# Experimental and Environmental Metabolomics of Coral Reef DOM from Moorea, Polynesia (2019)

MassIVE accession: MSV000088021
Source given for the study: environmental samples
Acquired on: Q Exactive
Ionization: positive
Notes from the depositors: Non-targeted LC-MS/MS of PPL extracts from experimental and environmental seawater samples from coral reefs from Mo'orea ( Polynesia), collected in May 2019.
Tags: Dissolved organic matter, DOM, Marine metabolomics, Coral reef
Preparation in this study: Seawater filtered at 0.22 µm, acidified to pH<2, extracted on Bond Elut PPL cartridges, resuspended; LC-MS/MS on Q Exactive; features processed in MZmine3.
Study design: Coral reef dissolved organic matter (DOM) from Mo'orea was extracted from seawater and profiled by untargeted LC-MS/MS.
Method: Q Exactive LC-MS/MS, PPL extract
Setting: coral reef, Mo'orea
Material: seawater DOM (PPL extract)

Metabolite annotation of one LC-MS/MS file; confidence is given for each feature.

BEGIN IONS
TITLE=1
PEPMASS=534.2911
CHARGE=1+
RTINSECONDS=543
99.044 100 C5H7O2+
101.060 16 C5H9O2+
111.044 38 C6H7O2+
129.055 49
147.065 27 C6H11O4+
171.102 58 C9H15O3+
183.102 18 C10H15O3+
201.112 63 C10H17O4+
291.196 23 C18H27O3+
299.149 13 C15H23O6+
END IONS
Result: Ion C25H44NO11+, likely [M+NH4]+ of C25H40O11; structure open. (p = 0.99)

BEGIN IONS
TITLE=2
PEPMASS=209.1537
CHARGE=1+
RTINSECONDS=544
81.070 4 C6H9+ (C7H12O2 lost)
95.086 10 C7H11+ (C6H10O2 lost)
105.070 4 C8H9+ (C5H12O2 lost)
107.086 13 C8H11+ (C5H10O2 lost)
121.101 4 C9H13+ (C4H8O2 lost)
133.101 9 C10H13+ (C3H8O2 lost)
151.112 5 C10H15O+ (C3H6O lost)
153.091 7 C9H13O2+ (C4H8 lost)
173.133 6 C13H17+ (2 H2O lost)
209.154 100 C13H21O2+ (precursor)
END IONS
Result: Composition C13H21O2+; not identified further. (p = 1.00)

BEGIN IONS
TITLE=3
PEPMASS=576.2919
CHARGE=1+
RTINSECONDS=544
101.060 26 C5H9O2+
106.065 26 C7H8N+
111.044 60 C6H7O2+
129.055 63
132.044 93 C8H6NO+
147.065 32 C6H11O4+
150.055 89 C8H8NO2+
201.112 36 C10H17O4+
269.092 25 C15H13N2O3+
323.139 100 C19H19N2O3+
END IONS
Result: Ion C29H42N3O9+, likely [M+NH4]+ of C29H38N2O9; structure open. (p = 0.90)

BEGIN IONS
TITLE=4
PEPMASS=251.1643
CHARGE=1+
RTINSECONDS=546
97.065 18 C6H9O+ (C9H14O2 lost)
121.101 3
149.096 5 C10H13O+ (C5H10O2 lost)
151.076 5 C9H11O2+ (C6H12O lost)
167.107 100 C10H15O2+ (C5H8O lost)
191.143 3
195.102 3
233.154 3
251.164 50 C15H23O3+ (precursor)
END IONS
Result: Composition C15H23O3+; not identified further. (p = 1.00)

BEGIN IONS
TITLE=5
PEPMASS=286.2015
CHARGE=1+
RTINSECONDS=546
86.060 3
97.065 4 C6H9O+ (C9H19NO3 lost)
111.044 100 C6H7O2+ (C9H21NO2 lost)
153.091 19 C9H13O2+ (C6H15NO2 lost)
167.107 96 C10H15O2+ (C5H13NO2 lost)
209.153 4
241.162 4
244.170 2
251.164 10 C15H23O3+ (H2O + NH3 lost)
268.264 12
END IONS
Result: Composition C15H28NO4+; not identified further. (p = 0.98)

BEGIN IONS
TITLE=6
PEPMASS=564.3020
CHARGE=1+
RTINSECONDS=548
83.049 4 C5H7O+
101.060 20 C5H9O2+
111.044 46 C6H7O2+
129.055 56
147.065 32 C6H11O4+
183.102 21 C10H15O3+
201.112 100 C10H17O4+
329.160 13 C16H25O7+
401.217 19 C20H33O8+ (C6H13NO4 lost)
529.264 4
END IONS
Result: Ion C26H46NO12+, likely [M+NH4]+ of C26H42O12; structure open. Class: Carboxylic acids and derivatives. (p = 0.98).
Possible structures for C26H42O12 [M+NH4]+ (probability): O=C(O)CCCCC(=O)OCCCCOC(=O)CCCCC(=O)OCCCCOC(=O)CCCCC(=O)O (in silico) 18% | other 82%

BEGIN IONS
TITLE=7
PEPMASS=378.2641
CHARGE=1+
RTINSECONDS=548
89.060 7
101.060 14 C5H9O2+
111.044 25 C6H7O2+
129.055 15
143.107 100 C8H15O2+
201.112 9 C10H17O4+ (C12H19N lost)
218.154 10 C14H20NO+ (C8H16O3 lost)
246.149 24 C15H20NO2+ (C7H16O2 lost)
260.201 25 C17H26NO+ (C5H10O3 lost)
288.196 50 C18H26NO2+ (C4H10O2 lost)
END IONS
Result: Composition C22H36NO4+; not identified further. (p = 0.99)

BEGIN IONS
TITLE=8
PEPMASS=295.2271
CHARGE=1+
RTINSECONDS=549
81.070 14 C6H9+
93.070 15 C7H9+
95.049 9 C6H7O+
95.086 12 C7H11+
99.081 12 C6H11O+ (C12H20O2 lost)
107.086 9 C8H11+ (C10H20O3 lost)
121.101 10 C9H13+ (C9H18O3 lost)
151.112 19 C10H15O+ (C8H16O2 lost)
277.216 66 C18H29O2+ (H2O lost)
295.227 100 C18H31O3+ (precursor)
END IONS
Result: Composition C18H31O3+; not identified further. Class: Fatty Acyls. (p = 1.00)

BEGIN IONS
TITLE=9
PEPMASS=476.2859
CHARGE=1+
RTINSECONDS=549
95.086 25 C7H11+
101.060 6 C5H9O2+
111.044 11 C6H7O2+
111.080 4 C7H11O+
113.096 100 C7H13O+
129.055 11
147.065 4 C6H11O4+
183.102 3
201.112 22 C10H17O4+
329.160 3
END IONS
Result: Ion C23H42NO9+, likely [M+NH4]+ of C23H38O9; structure open. (p = 0.77)

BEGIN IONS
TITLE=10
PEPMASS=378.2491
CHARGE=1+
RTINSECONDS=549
101.060 14 C5H9O2+
111.044 27 C6H7O2+
129.055 18
143.107 100 C8H15O2+
201.112 13 C10H17O4+ (C8H19NO3 lost)
215.128 9 C11H19O4+ (C7H17NO3 lost)
218.154 8
246.149 23 C15H20NO2+ (C3H16O5 lost)
260.201 23 C17H26NO+ (CH10O6 lost)
288.196 46 C18H26NO2+ (H10O5 lost)
END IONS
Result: Composition C18H36NO7+; not identified further. (p = 0.99)

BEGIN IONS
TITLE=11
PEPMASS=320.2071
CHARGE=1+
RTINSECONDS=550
85.065 8 C5H9O+
101.060 6 C5H9O2+
103.075 11 C5H11O2+
111.044 9 C6H7O2+
129.055 7
147.065 4 C6H11O4+ (C9H19NO2 lost)
157.122 100 C9H17O2+ (C6H13NO4 lost)
201.112 6 C10H17O4+ (C5H13NO2 lost)
303.181 3
END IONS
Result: Composition C15H30NO6+; not identified further. Class: Fatty Acyls. (p = 1.00)

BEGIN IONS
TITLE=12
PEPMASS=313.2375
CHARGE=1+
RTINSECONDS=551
81.070 41 C6H9+
85.101 91 C6H13+
93.070 33 C7H9+
95.086 78 C7H11+
113.096 100 C7H13O+
121.101 61 C9H13+ (C9H20O4 lost)
139.112 36 C9H15O+ (C9H18O3 lost)
165.127 36 C11H17O+ (C7H16O3 lost)
277.216 69 C18H29O2+ (2 H2O lost)
295.227 82 C18H31O3+ (H2O lost)
END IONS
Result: Composition C18H33O4+; not identified further. (p = 0.99)
